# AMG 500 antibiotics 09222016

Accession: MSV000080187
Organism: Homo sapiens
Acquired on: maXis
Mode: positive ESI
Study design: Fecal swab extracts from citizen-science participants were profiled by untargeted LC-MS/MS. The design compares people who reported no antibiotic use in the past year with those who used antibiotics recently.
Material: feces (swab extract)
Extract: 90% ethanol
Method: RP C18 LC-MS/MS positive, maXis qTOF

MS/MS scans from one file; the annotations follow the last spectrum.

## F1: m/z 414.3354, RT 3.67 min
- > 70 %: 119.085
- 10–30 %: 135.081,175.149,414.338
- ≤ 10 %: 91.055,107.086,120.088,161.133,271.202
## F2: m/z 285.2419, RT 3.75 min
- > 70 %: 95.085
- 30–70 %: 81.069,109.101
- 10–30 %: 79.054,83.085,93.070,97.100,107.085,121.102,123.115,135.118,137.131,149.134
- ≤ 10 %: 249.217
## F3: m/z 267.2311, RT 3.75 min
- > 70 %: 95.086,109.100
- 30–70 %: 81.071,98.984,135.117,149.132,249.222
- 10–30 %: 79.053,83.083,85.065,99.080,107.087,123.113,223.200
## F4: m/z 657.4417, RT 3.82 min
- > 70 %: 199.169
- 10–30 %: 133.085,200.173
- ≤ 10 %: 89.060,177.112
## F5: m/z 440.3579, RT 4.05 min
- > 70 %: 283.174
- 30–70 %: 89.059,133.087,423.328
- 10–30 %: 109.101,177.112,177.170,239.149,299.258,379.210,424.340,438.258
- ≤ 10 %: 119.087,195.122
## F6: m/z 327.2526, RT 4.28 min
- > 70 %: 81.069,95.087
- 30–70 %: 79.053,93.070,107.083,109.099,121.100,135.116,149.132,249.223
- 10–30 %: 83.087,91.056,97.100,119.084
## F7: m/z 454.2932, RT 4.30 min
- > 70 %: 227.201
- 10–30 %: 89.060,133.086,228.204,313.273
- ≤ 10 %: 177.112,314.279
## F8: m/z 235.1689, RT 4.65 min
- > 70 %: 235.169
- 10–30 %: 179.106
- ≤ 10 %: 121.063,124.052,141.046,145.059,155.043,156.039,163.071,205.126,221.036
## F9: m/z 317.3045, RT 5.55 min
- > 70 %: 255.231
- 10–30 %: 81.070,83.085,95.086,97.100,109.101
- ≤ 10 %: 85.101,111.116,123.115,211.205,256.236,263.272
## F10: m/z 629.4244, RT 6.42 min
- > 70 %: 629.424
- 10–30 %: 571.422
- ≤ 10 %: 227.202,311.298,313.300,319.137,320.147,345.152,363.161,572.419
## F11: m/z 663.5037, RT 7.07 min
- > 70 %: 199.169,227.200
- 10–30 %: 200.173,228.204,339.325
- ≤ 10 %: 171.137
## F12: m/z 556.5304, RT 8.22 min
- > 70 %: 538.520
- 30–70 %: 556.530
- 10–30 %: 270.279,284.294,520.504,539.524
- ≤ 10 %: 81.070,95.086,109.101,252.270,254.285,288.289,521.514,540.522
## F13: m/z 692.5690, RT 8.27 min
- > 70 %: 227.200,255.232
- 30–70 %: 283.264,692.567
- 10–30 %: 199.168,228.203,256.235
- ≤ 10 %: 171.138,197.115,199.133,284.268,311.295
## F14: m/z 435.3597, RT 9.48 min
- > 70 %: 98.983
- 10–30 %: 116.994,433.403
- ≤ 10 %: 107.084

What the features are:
F1 (414.3354): Ion formula probably C27H44NO2+. Confidence 0.86.
Ranked candidates: Rubijervine, CC1CCC2C(C)C3C(CC4C5CC=C6CC(O)CCC6(C)C5CC(O)C43C)N2C1 as [M+H]+, p=0.25 | Ebeiedinone, CC1CCC2C(C)C3CCC4C(CC5C4CC(=O)C4CC(O)CCC45C)C3CN2C1 as [M+H]+, p=0.18 | Peimine, CC1CCC2N(C1)CC1C3CC4C(CC(O)C5CC(O)CCC54C)C3CCC1C2(C)O as [M+H-H2O]+, p=0.09 | Leptinidine, CC1CC(O)C2C(C)C3C(CC4C5CC=C6CC(O)CCC6(C)C5CCC43C)N2C1 as [M+H]+, p=0.04 | Isorubijervine, CC1CCC2C(C)C3C(CC4C5CC=C6CC(O)CCC6(C)C5CCC43CO)N2C1 as [M+H]+, p=0.04 | other, p=0.40
Peak formulas, by exact mass: 91.055 C7H7+ | 107.086 C8H11+ | 119.085 C9H11+ | 135.081 C9H11O+ | 161.133 C12H17+ | 175.149 C13H19+ | 414.338 precursor
F2 (285.2419): Level 3: related to the [M+H-H2O]+ ion of Avocadene 1-acetate, C=CCCCCCCCCCCCC(O)CC(O)COC(C)=O, with -C2H2 (-26.0157 Da). That gives C17H33O3+. The scaffold is a hypothesis.
Peak formulas, by exact mass: 79.054 C6H7+ | 81.069 C6H9+ | 83.085 C6H11+ | 93.070 C7H9+ | 95.085 C7H11+ | 107.085 C8H11+ | 109.101 C8H13+ | 121.102 C9H13+ | 135.118 C10H15+
F3 (267.2311): Ion formula C17H31O2+; adduct and structure open.
Peak formulas, by exact mass: 81.071 C6H9+ | 85.065 C5H9O+ | 95.086 C7H11+ | 99.080 C6H11O+ | 109.100 C8H13+ | 135.117 C10H15+ | 149.132 C11H17+ | 249.222 C17H29O+ loss of H2O
F4 (657.4417): Ion formula C32H65O13+; adduct and structure open. Confidence 0.97.
Peak formulas, by exact mass: 89.060 C4H9O2+ | 133.085 C6H13O3+ | 177.112 C8H17O4+ | 199.169 C12H23O2+
F5 (440.3579): Ion C22H50NO7+, likely [M+NH4]+ of C22H46O7; structure open.
Ranked candidates for C22H46O7 [M+NH4]+: CCCCCCCCCCOCCOCCOCCOCCOCCOCCO, p=0.18 | CCCCCCCC(C)COCCOCCOCCOCCOCCOCCO, p=0.04 | other, p=0.78
Peak formulas, by exact mass: 89.059 C4H9O2+ | 109.101 C8H13+ | 133.087 C6H13O3+ | 177.112 C8H17O4+ | 195.122 C8H19O5+ | 239.149 C10H23O6+ | 283.174 C12H27O7+
F6 (327.2526): Ion formula C19H35O4+; adduct and structure open. Another ion of the same compound would help confirm this. Confidence 0.95.
Peak formulas, by exact mass: 81.069 C6H9+ | 93.070 C7H9+ | 97.100 C7H13+ | 119.084 C9H11+ | 121.100 C9H13+ | 135.116 C10H15+ | 149.132 C11H17+
F7 (454.2932): Ion formula C21H45NO7P+; adduct and structure open.
Peak formulas, by exact mass: 89.060 C4H9O2+ | 133.086 C6H13O3+ | 177.112 C8H17O4+ | 227.201 C14H27O2+ | 313.273 C19H37O3+
F8 (235.1689): Ion C15H23O2+, likely [M+H]+ of C15H22O2; structure open.
Ranked candidates for C15H22O2 [M+H]+: CCc1ccc(C(=O)OC(CC)C(C)C)cc1, p=0.20 | other, p=0.80
Peak formulas, by exact mass: 179.106 C11H15O2+ loss of C4H8 | 235.169 precursor
F9 (317.3045): Ion C19H41O3+, likely [M+H]+ of C19H40O3; structure open. Confidence 0.95.
Peak formulas, by exact mass: 81.070 C6H9+ | 83.085 C6H11+ | 85.101 C6H13+ | 95.086 C7H11+ | 109.101 C8H13+ | 111.116 C8H15+ | 255.231 C16H31O2+ loss of C3H10O | 263.272 C19H35+ loss of 3 H2O
F10 (629.4244): Ion C32H62NaO10+, likely [M+Na]+ of C32H62O10; structure open. Class: Carboxylic acids and derivatives. Confidence 0.94.
Ranked candidates for C32H62O10 [M+Na]+: CCCCCCCCCCCCCCCCCC(=O)OCCOCCOCCOCCOCCOCCOCC(=O)O, p=0.51 | other, p=0.49
Peak formulas, by exact mass: 227.202 C14H27O2+ | 345.152 C14H26NaO8+ | 363.161 C14H28NaO9+ | 571.422 C32H59O8+ loss of H3NaO2 | 629.424 precursor
F11 (663.5037): Ion formula C36H71O10+; adduct and structure open. Another ion of the same compound would help confirm this. Confidence 0.94.
Peak formulas, by exact mass: 171.137 C10H19O2+ | 199.169 C12H23O2+ | 227.200 C14H27O2+ | 339.325 C22H43O2+
F12 (556.5304): Ion C34H70NO4+, likely [M+H]+ of C34H69NO4; structure open. Class: Sphingolipids. Confidence 0.95.
Peak formulas, by exact mass: 81.070 C6H9+ | 95.086 C7H11+ | 109.101 C8H13+ | 252.270 C17H34N+ | 254.285 C17H36N+ | 270.279 C17H36NO+ | 284.294 C18H38NO+ | 288.289 C17H38NO2+ | 538.520 C34H68NO3+ loss of H2O | 556.530 precursor
F13 (692.5690): Ion C38H78NO9+, likely [M+NH4]+ of C38H74O9; structure open. Confidence 0.91.
Ranked candidates for C38H74O9 [M+NH4]+: CCCCCCCCCCCCCC(=O)OCCOCCOCCOCCOCCOCCOC(=O)CCCCCCCCCCC (in silico), p=0.22 | other, p=0.78
Peak formulas, by exact mass: 171.138 C10H19O2+ | 199.133 C11H19O3+ | 199.168 C12H23O2+ | 227.200 C14H27O2+ | 255.232 C16H31O2+ | 283.264 C18H35O2+ | 311.295 C20H39O2+ | 692.567 precursor
F14 (435.3597): Ion C24H52O4P+, likely [M+H]+ of C24H51O4P; structure open. Class: Organic phosphoric acids and derivatives.
Ranked candidates for C24H51O4P [M+H]+: Tris(2-ethylhexyl)phosphate, CCCCC(CC)COP(=O)(OCC(CC)CCCC)OCC(CC)CCCC, p=0.30 | trioctyl phosphate, CCCCCCCCOP(=O)(OCCCCCCCC)OCCCCCCCC, p=0.14 | tris(6-methylheptan-2-yl) phosphate, CC(C)CCCC(C)OP(=O)(OC(C)CCCC(C)C)OC(C)CCCC(C)C, p=0.06 | trioctan-4-yl phosphate, CCCCC(CCC)OP(=O)(OC(CCC)CCCC)OC(CCC)CCCC, p=0.04 | tris(5-methylheptyl) phosphate, CCC(C)CCCCOP(=O)(OCCCCC(C)CC)OCCCCC(C)CC, p=0.04 | other, p=0.42
Peak formulas, by exact mass: 98.983 H4O4P+
